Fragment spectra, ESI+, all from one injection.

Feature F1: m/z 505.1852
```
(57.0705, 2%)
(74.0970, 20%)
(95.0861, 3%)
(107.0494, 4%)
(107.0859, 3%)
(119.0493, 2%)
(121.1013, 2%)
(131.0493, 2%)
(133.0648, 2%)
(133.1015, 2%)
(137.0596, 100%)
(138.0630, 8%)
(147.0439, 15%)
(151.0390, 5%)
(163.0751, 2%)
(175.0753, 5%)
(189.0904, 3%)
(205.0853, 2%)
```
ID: Ion formula C29H29O8+; adduct and structure open. Another ion of the same compound would help confirm this. Estimated probability 0.91. Retention 329 s.
Peak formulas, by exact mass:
- m/z 175.0753 C11H11O2+
- m/z 151.0390 C8H7O3+
- m/z 147.0439 C9H7O2+
- m/z 137.0596 C8H9O2+

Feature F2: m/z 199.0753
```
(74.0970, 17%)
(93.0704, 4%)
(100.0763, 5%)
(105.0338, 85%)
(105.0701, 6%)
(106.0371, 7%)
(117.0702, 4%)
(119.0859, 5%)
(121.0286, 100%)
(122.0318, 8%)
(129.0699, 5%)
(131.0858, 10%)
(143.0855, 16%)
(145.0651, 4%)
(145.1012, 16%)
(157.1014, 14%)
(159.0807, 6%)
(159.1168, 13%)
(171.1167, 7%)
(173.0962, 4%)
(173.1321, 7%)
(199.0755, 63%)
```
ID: Likely formula C13H10O2 ([M+H]+, ion C13H11O2+). Class: Benzene and substituted derivatives. Estimated probability 0.93. Retention 331 s.
Peak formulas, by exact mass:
- m/z 199.0755 C13H11O2+ precursor
- m/z 145.0651 C10H9O+
- m/z 143.0855 C11H11+
- m/z 129.0699 C10H9+
- m/z 121.0286 C7H5O2+
- m/z 117.0702 C9H9+
- m/z 105.0338 C7H5O+
Possible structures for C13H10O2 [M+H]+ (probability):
- 4-Hydroxybenzophenone, O=C(c1ccccc1)c1ccc(O)cc1: 0.19
- 2-Hydroxybenzophenone, O=C(c1ccccc1)c1ccccc1O: 0.11
- (3-hydroxyphenyl)-phenylmethanone, O=C(c1ccccc1)c1cccc(O)c1: 0.04
- other: 0.66

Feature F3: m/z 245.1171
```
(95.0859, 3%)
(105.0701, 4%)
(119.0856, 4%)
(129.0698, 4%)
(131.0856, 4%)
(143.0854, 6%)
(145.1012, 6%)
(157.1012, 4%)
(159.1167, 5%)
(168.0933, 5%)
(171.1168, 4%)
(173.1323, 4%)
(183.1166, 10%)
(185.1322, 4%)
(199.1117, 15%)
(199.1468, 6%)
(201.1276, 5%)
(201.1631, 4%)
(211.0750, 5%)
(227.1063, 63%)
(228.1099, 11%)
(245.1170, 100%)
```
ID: Ion formula C15H17O3+; adduct and structure open. Estimated probability 1.00. Retention 334 s.
Peak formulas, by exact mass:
- m/z 245.1170 C15H17O3+ precursor
- m/z 227.1063 C15H15O2+
- m/z 211.0750 C14H11O2+
- m/z 201.1276 C14H17O+
- m/z 199.1117 C14H15O+
- m/z 183.1166 C14H15+
- m/z 143.0854 C11H11+
- m/z 129.0698 C10H9+
- m/z 119.0856 C9H11+
- m/z 105.0701 C8H9+
- m/z 95.0859 C7H11+

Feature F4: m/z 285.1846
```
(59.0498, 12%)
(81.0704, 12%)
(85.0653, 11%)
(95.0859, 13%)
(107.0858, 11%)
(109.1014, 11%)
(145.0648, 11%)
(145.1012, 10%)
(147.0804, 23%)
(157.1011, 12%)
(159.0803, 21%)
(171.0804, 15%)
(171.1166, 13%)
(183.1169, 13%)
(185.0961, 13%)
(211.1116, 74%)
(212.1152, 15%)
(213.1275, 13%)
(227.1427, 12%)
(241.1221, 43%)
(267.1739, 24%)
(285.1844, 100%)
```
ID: Ion formula C19H25O2+; adduct and structure open. Estimated probability 1.00. Retention 326 s.
Peak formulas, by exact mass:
- m/z 285.1844 C19H25O2+ precursor
- m/z 267.1739 C19H23O+
- m/z 241.1221 C16H17O2+
- m/z 227.1427 C16H19O+
- m/z 213.1275 C15H17O+
- m/z 211.1116 C15H15O+
- m/z 185.0961 C13H13O+
- m/z 183.1169 C14H15+
- m/z 171.0804 C12H11O+
- m/z 159.0803 C11H11O+
- m/z 145.0648 C10H9O+
- m/z 109.1014 C8H13+
- m/z 107.0858 C8H11+
- m/z 95.0859 C7H11+
- m/z 85.0653 C5H9O+
- m/z 81.0704 C6H9+
- m/z 59.0498 C3H7O+

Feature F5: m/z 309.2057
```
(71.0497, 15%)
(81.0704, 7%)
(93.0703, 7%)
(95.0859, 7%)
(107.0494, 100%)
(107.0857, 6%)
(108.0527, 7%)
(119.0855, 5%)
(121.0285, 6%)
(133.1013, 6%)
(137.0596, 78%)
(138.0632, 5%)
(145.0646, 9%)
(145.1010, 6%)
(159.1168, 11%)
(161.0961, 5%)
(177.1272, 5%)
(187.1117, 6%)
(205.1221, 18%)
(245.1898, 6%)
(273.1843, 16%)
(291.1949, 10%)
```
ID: Ion formula C18H29O4+; adduct and structure open. Estimated probability 0.99. Retention 337 s.
Peak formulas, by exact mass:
- m/z 291.1949 C18H27O3+
- m/z 273.1843 C18H25O2+
- m/z 245.1898 C17H25O+
- m/z 205.1221 C13H17O2+
- m/z 177.1272 C12H17O+
- m/z 161.0961 C11H13O+
- m/z 145.0646 C10H9O+
- m/z 137.0596 C8H9O2+
- m/z 121.0285 C7H5O2+
- m/z 119.0855 C9H11+
- m/z 107.0857 C8H11+
- m/z 107.0494 C7H7O+
- m/z 95.0859 C7H11+
- m/z 93.0703 C7H9+
- m/z 81.0704 C6H9+
- m/z 71.0497 C4H7O+

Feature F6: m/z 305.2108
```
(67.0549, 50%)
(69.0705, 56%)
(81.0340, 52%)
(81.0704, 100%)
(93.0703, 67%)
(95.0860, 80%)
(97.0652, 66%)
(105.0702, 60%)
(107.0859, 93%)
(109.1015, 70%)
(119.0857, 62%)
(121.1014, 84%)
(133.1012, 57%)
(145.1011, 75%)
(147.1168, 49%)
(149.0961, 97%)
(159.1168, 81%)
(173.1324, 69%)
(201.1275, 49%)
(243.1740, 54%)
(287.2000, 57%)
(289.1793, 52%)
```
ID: Ion formula C19H29O3+; adduct and structure open. Estimated probability 0.99. Retention 336 s.
Peak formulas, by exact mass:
- m/z 289.1793 C18H25O3+
- m/z 287.2000 C19H27O2+
- m/z 243.1740 C17H23O+
- m/z 201.1275 C14H17O+
- m/z 119.0857 C9H11+
- m/z 109.1015 C8H13+
- m/z 107.0859 C8H11+
- m/z 105.0702 C8H9+
- m/z 97.0652 C6H9O+
- m/z 95.0860 C7H11+
- m/z 93.0703 C7H9+
- m/z 81.0704 C6H9+
- m/z 81.0340 C5H5O+
- m/z 69.0705 C5H9+
- m/z 67.0549 C5H7+

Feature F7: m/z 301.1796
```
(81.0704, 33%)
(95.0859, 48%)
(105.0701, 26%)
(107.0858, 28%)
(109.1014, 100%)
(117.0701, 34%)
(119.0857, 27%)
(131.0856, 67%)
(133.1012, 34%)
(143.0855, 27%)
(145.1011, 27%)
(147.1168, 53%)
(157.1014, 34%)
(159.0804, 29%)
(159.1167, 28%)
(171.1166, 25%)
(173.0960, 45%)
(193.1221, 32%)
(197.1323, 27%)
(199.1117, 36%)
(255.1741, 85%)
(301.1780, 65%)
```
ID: No annotation. Retention 340 s.

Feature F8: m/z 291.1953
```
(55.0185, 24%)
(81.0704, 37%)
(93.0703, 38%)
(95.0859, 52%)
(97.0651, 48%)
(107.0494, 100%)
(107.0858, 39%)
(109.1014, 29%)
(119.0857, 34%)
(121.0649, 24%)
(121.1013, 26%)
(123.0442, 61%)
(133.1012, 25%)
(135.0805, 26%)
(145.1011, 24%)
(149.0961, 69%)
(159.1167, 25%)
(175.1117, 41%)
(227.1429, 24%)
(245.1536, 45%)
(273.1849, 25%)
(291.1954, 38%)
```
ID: Ion formula C18H27O3+; adduct and structure open. Estimated probability 1.00. Retention 331 s.
Peak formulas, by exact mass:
- m/z 291.1954 C18H27O3+ precursor
- m/z 273.1849 C18H25O2+
- m/z 245.1536 C16H21O2+
- m/z 227.1429 C16H19O+
- m/z 175.1117 C12H15O+
- m/z 135.0805 C9H11O+
- m/z 123.0442 C7H7O2+
- m/z 121.0649 C8H9O+
- m/z 119.0857 C9H11+
- m/z 109.1014 C8H13+
- m/z 107.0858 C8H11+
- m/z 107.0494 C7H7O+
- m/z 97.0651 C6H9O+
- m/z 95.0859 C7H11+
- m/z 93.0703 C7H9+
- m/z 81.0704 C6H9+
- m/z 55.0185 C3H3O+

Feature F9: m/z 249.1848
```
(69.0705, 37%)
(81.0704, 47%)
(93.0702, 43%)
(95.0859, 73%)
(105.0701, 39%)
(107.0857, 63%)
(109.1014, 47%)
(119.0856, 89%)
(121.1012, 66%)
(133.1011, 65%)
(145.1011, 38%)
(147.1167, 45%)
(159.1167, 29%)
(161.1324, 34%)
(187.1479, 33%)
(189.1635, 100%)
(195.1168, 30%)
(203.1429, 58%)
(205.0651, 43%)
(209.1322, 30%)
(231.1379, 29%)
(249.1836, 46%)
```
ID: Ion formula C16H25O2+; adduct and structure open. Estimated probability 1.00. Retention 340 s.
Peak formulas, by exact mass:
- m/z 249.1836 C16H25O2+ precursor
- m/z 203.1429 C14H19O+
- m/z 189.1635 C14H21+
- m/z 187.1479 C14H19+
- m/z 161.1324 C12H17+
- m/z 119.0856 C9H11+
- m/z 109.1014 C8H13+
- m/z 107.0857 C8H11+
- m/z 105.0701 C8H9+
- m/z 95.0859 C7H11+
- m/z 93.0702 C7H9+
- m/z 81.0704 C6H9+
- m/z 69.0705 C5H9+

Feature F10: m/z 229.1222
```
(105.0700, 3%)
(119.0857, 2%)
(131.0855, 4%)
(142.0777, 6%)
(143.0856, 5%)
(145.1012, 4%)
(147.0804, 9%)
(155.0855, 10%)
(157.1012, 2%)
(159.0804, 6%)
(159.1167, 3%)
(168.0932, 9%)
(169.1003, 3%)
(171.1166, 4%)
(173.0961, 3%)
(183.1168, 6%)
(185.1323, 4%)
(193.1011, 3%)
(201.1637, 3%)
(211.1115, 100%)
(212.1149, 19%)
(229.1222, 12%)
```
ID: Ion formula C15H17O2+; adduct and structure open. Estimated probability 1.00. Retention 327 s.
Peak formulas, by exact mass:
- m/z 229.1222 C15H17O2+ precursor
- m/z 211.1115 C15H15O+
- m/z 183.1168 C14H15+
- m/z 159.0804 C11H11O+
- m/z 155.0855 C12H11+
- m/z 143.0856 C11H11+

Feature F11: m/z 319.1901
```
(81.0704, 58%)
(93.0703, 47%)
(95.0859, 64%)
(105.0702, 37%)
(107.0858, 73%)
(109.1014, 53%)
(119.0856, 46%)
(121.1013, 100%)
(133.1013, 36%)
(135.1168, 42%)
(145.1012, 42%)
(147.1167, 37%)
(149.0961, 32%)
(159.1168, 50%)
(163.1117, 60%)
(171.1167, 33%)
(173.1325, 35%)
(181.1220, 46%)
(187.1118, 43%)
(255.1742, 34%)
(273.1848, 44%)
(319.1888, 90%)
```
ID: Ion formula C19H27O4+; adduct and structure open. Estimated probability 1.00. Retention 335 s.
Peak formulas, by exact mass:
- m/z 319.1888 C19H27O4+ precursor
- m/z 273.1848 C18H25O2+
- m/z 255.1742 C18H23O+
- m/z 187.1118 C13H15O+
- m/z 181.1220 C11H17O2+
- m/z 163.1117 C11H15O+
- m/z 119.0856 C9H11+
- m/z 109.1014 C8H13+
- m/z 107.0858 C8H11+
- m/z 105.0702 C8H9+
- m/z 95.0859 C7H11+
- m/z 93.0703 C7H9+
- m/z 81.0704 C6H9+

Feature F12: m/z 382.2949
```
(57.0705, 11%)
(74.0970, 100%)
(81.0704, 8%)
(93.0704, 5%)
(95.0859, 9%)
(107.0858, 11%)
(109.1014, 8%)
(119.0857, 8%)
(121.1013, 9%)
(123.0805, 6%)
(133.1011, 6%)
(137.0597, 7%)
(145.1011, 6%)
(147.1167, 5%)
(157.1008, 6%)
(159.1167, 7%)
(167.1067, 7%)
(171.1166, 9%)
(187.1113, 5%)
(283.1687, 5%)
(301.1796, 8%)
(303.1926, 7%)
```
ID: Ion formula C22H40NO4+; adduct and structure open. Estimated probability 0.98. Retention 336 s.
Peak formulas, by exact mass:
- m/z 187.1113 C13H15O+
- m/z 167.1067 C10H15O2+
- m/z 137.0597 C8H9O2+
- m/z 123.0805 C8H11O+
- m/z 119.0857 C9H11+
- m/z 109.1014 C8H13+
- m/z 107.0858 C8H11+
- m/z 95.0859 C7H11+
- m/z 93.0704 C7H9+
- m/z 81.0704 C6H9+
- m/z 57.0705 C4H9+

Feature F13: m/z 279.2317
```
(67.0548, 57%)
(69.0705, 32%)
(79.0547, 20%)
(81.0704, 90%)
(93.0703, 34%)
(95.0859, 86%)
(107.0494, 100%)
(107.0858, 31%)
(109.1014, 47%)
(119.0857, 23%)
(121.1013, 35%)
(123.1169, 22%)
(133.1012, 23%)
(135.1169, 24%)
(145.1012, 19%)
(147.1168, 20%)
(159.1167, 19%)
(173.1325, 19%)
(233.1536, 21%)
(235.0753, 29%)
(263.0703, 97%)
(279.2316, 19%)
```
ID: Ion formula C18H31O2+; adduct and structure open. Estimated probability 1.00. Retention 331 s.
Peak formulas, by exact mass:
- m/z 279.2316 C18H31O2+ precursor
- m/z 123.1169 C9H15+
- m/z 119.0857 C9H11+
- m/z 109.1014 C8H13+
- m/z 107.0858 C8H11+
- m/z 107.0494 C7H7O+
- m/z 95.0859 C7H11+
- m/z 93.0703 C7H9+
- m/z 81.0704 C6H9+
- m/z 79.0547 C6H7+
- m/z 69.0705 C5H9+
- m/z 67.0548 C5H7+

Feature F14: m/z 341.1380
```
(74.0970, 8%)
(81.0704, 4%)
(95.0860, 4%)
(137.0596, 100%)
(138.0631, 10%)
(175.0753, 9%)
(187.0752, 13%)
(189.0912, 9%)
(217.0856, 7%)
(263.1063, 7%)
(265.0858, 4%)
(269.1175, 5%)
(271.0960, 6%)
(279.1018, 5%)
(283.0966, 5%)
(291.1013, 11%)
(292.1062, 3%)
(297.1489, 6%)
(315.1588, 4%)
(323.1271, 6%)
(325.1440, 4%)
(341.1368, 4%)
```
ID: Ion formula C20H21O5+; adduct and structure open. Estimated probability 1.00. Retention 326 s.
Peak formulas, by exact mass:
- m/z 341.1368 C20H21O5+ precursor
- m/z 297.1489 C19H21O3+
- m/z 291.1013 C19H15O3+
- m/z 283.0966 C17H15O4+
- m/z 279.1018 C18H15O3+
- m/z 271.0960 C16H15O4+
- m/z 269.1175 C17H17O3+
- m/z 265.0858 C17H13O3+
- m/z 263.1063 C18H15O2+
- m/z 217.0856 C13H13O3+
- m/z 189.0912 C12H13O2+
- m/z 187.0752 C12H11O2+
- m/z 175.0753 C11H11O2+
- m/z 137.0596 C8H9O2+

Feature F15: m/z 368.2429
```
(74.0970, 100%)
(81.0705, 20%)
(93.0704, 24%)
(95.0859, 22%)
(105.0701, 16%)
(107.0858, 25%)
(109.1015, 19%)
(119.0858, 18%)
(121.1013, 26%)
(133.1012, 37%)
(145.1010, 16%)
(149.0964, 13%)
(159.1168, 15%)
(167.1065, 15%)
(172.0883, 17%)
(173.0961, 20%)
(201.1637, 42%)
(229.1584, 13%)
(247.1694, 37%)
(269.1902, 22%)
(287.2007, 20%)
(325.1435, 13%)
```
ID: Ion formula C20H34NO5+; adduct and structure open. Estimated probability 0.99. Retention 335 s.
Peak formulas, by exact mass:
- m/z 287.2007 C19H27O2+
- m/z 269.1902 C19H25O+
- m/z 247.1694 C16H23O2+
- m/z 201.1637 C15H21+
- m/z 173.0961 C12H13O+
- m/z 172.0883 C12H12O+•
- m/z 167.1065 C10H15O2+
- m/z 119.0858 C9H11+
- m/z 109.1015 C8H13+
- m/z 107.0858 C8H11+
- m/z 105.0701 C8H9+
- m/z 95.0859 C7H11+
- m/z 93.0704 C7H9+
- m/z 81.0705 C6H9+

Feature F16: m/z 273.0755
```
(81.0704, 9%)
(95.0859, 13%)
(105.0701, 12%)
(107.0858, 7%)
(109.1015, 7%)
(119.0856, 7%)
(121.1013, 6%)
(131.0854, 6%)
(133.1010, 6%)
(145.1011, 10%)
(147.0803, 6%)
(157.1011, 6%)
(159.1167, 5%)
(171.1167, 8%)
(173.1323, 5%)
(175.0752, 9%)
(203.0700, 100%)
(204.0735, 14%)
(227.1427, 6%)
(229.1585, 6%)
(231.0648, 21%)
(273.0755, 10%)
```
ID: Best ion formula, uncertain: C15H13O5+. Estimated probability 0.79. Retention 339 s.
Peak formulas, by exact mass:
- m/z 273.0755 C15H13O5+ precursor
- m/z 231.0648 C13H11O4+
- m/z 203.0700 C12H11O3+
- m/z 175.0752 C11H11O2+
- m/z 105.0701 C8H9+

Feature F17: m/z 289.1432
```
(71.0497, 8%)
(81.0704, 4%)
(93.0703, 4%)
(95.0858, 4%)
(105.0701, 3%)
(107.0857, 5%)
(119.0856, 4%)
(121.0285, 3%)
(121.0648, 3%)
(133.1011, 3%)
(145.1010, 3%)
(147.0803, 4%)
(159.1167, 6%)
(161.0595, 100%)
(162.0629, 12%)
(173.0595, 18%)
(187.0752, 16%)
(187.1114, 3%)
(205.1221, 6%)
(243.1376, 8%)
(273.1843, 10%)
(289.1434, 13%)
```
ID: Ion formula C17H21O4+; adduct and structure open. Class: Prenol lipids. Estimated probability 1.00. Retention 335 s.
Peak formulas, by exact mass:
- m/z 289.1434 C17H21O4+ precursor
- m/z 243.1376 C16H19O2+
- m/z 205.1221 C13H17O2+
- m/z 187.0752 C12H11O2+
- m/z 173.0595 C11H9O2+
- m/z 161.0595 C10H9O2+
- m/z 107.0857 C8H11+
- m/z 71.0497 C4H7O+

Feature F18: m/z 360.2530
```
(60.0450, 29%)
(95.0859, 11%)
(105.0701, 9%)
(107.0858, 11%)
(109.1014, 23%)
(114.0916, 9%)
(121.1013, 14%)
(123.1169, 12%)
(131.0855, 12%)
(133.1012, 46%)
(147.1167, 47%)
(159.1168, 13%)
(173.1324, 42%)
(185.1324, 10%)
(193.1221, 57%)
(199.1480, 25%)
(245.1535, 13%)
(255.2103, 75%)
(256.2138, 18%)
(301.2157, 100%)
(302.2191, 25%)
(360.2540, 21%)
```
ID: Likely formula C22H33NO3 ([M+H]+, ion C22H34NO3+). Class: Prenol lipids. Estimated probability 0.97. Retention 341 s.
Peak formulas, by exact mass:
- m/z 360.2540 C22H34NO3+ precursor
- m/z 301.2157 C20H29O2+
- m/z 255.2103 C19H27+
- m/z 245.1535 C16H21O2+
- m/z 199.1480 C15H19+
- m/z 193.1221 C12H17O2+
- m/z 185.1324 C14H17+
- m/z 123.1169 C9H15+
- m/z 114.0916 C6H12NO+
- m/z 109.1014 C8H13+
- m/z 107.0858 C8H11+
- m/z 105.0701 C8H9+
- m/z 95.0859 C7H11+
- m/z 60.0450 C2H6NO+

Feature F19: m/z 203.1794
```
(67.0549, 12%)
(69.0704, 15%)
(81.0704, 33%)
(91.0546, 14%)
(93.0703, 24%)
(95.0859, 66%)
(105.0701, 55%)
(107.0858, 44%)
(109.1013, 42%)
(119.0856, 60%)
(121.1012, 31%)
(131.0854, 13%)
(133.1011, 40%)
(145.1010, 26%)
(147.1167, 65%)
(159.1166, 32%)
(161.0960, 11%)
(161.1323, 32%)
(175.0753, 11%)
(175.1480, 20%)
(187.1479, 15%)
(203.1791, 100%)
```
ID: Ion formula C15H23+; adduct and structure open. Estimated probability 1.00. Retention 341 s.
Peak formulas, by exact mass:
- m/z 203.1791 C15H23+ precursor
- m/z 187.1479 C14H19+
- m/z 175.1480 C13H19+
- m/z 161.1323 C12H17+
- m/z 119.0856 C9H11+
- m/z 109.1013 C8H13+
- m/z 107.0858 C8H11+
- m/z 105.0701 C8H9+
- m/z 95.0859 C7H11+
- m/z 93.0703 C7H9+
- m/z 91.0546 C7H7+
- m/z 81.0704 C6H9+
- m/z 69.0704 C5H9+
- m/z 67.0549 C5H7+

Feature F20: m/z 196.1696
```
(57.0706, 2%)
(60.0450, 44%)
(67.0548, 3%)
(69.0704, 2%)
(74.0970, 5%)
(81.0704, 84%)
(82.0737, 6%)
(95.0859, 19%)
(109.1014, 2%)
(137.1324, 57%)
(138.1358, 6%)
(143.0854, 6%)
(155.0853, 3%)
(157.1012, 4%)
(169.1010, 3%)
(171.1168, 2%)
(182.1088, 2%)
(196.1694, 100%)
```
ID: Likely formula C12H21NO ([M+H]+, ion C12H22NO+). Estimated probability 0.98. Retention 340 s.
Peak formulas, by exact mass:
- m/z 196.1694 C12H22NO+ precursor
- m/z 137.1324 C10H17+
- m/z 95.0859 C7H11+
- m/z 81.0704 C6H9+
- m/z 74.0970 C4H12N+
- m/z 60.0450 C2H6NO+
Possible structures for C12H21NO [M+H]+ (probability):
- N-(2,3,3-trimethyl-2-bicyclo[2.2.1]heptanyl)acetamide, CC(=O)NC1(C)C2CCC(C2)C1(C)C: 0.33
- N-[2-(4-methylcyclohex-3-en-1-yl)propan-2-yl]acetamide, CC(=O)NC(C)(C)C1CC=C(C)CC1: 0.07
- N-(1,3,3-trimethyl-2-bicyclo[2.2.1]heptanyl)acetamide, CC(=O)NC1C2(C)CCC(C2)C1(C)C: 0.05
- N-(1,7,7-trimethyl-2-bicyclo[2.2.1]heptanyl)acetamide, CC(=O)NC1CC2CCC1(C)C2(C)C: 0.05
- CC(=O)NC12CCC(C1)C(C)(C)C2C: 0.04
- other: 0.46

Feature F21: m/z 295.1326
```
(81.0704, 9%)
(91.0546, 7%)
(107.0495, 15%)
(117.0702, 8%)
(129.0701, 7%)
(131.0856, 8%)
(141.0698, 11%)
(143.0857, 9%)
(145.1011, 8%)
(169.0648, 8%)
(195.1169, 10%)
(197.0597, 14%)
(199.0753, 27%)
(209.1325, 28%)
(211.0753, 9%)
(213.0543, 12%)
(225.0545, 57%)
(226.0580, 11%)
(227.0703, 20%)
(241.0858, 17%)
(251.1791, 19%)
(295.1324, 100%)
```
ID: Ion formula C19H19O3+; adduct and structure open. Estimated probability 0.94. Retention 342 s.
Peak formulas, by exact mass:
- m/z 295.1324 C19H19O3+ precursor
- m/z 241.0858 C15H13O3+
- m/z 227.0703 C14H11O3+
- m/z 225.0545 C14H9O3+
- m/z 213.0543 C13H9O3+
- m/z 211.0753 C14H11O2+
- m/z 209.1325 C16H17+
- m/z 199.0753 C13H11O2+
- m/z 197.0597 C13H9O2+
- m/z 195.1169 C15H15+
- m/z 169.0648 C12H9O+
- m/z 143.0857 C11H11+
- m/z 141.0698 C11H9+
- m/z 129.0701 C10H9+
- m/z 117.0702 C9H9+
- m/z 107.0495 C7H7O+
- m/z 91.0546 C7H7+
- m/z 81.0704 C6H9+

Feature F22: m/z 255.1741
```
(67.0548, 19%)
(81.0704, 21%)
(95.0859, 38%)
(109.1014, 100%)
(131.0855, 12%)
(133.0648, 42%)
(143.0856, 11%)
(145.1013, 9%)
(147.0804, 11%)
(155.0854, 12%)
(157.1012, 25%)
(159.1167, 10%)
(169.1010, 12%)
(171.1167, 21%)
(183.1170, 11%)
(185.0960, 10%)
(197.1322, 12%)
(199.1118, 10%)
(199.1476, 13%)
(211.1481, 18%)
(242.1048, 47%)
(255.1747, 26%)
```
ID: Ion formula C18H23O+; adduct and structure open. Estimated probability 1.00. Retention 339 s.
Peak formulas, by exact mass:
- m/z 255.1747 C18H23O+ precursor
- m/z 211.1481 C16H19+
- m/z 199.1476 C15H19+
- m/z 199.1118 C14H15O+
- m/z 197.1322 C15H17+
- m/z 185.0960 C13H13O+
- m/z 183.1170 C14H15+
- m/z 169.1010 C13H13+
- m/z 155.0854 C12H11+
- m/z 143.0856 C11H11+
- m/z 133.0648 C9H9O+
- m/z 109.1014 C8H13+
- m/z 95.0859 C7H11+
- m/z 81.0704 C6H9+
- m/z 67.0548 C5H7+

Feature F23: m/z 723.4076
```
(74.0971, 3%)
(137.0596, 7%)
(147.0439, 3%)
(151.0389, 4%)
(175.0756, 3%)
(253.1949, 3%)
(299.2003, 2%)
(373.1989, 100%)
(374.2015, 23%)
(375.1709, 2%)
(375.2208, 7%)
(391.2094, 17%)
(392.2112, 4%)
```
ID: Ion formula C40H60NaO10+; adduct and structure open. Estimated probability 0.97. Retention 329 s.
Peak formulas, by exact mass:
- m/z 391.2094 C20H32NaO6+
- m/z 373.1989 C20H30NaO5+
- m/z 137.0596 C8H9O2+

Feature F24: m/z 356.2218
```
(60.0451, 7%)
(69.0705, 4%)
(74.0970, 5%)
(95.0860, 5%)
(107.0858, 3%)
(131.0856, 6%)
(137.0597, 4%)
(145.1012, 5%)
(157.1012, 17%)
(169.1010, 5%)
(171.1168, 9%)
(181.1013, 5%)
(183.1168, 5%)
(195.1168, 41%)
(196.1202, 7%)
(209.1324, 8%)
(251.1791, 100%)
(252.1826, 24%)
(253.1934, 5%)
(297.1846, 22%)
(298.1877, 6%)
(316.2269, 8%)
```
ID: Ion formula C22H30NO3+; adduct and structure open. Estimated probability 0.99. Retention 334 s.
Peak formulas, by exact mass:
- m/z 297.1846 C20H25O2+
- m/z 251.1791 C19H23+
- m/z 209.1324 C16H17+
- m/z 195.1168 C15H15+
- m/z 183.1168 C14H15+
- m/z 181.1013 C14H13+
- m/z 169.1010 C13H13+
- m/z 95.0860 C7H11+
- m/z 74.0970 C4H12N+
- m/z 60.0451 C2H6NO+

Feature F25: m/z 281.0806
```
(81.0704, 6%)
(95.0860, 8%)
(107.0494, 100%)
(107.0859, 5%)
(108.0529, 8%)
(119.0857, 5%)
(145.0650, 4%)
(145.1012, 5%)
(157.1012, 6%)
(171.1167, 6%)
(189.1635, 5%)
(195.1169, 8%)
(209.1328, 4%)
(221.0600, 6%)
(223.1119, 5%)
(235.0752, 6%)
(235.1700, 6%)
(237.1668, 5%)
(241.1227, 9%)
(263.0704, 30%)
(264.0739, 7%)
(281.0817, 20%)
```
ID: Ion formula C17H13O4+; adduct and structure open. Estimated probability 0.99. Retention 334 s.
Peak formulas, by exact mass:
- m/z 281.0817 C17H13O4+ precursor
- m/z 263.0704 C17H11O3+
- m/z 235.0752 C16H11O2+
- m/z 221.0600 C15H9O2+
- m/z 145.0650 C10H9O+
- m/z 107.0494 C7H7O+

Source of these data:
Source given for the study: environmental samples
Instrument: Q Exactive HF
Preparation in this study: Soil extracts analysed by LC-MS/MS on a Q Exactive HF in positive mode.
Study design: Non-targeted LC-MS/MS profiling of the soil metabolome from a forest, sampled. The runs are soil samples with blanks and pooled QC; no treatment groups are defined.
Method: positive mode LC-MS/MS, Q Exactive HF
Setting: forest
Material: forest soil
Data set: Tuebingen Forest Soil Meta-Metabolome
Tags: Soil, Meta-Metabolome
